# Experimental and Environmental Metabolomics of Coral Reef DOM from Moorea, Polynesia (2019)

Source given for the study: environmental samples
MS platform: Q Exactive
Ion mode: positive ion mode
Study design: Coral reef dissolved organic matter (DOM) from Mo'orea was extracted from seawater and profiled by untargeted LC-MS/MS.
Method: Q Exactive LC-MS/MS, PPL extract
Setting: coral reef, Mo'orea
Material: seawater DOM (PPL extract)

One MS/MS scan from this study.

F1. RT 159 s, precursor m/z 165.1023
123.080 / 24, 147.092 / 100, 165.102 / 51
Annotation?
Likely formula C9H12N2O ([M+H]+, ion C9H13N2O+). Estimated probability 0.74.
Annotated peaks: m/z 123.080 C8H11O+; m/z 147.092 C9H11N2+; m/z 165.102 precursor
Structure candidates for C9H12N2O [M+H]+, most likely first: 6-methyl-5,6,7,8-tetrahydroquinoxalin-5-ol, CC1CCc2nccnc2C1O, p=0.08; CC1CCC(O)c2nccnc21 (in silico), p=0.05; not listed, p=0.87
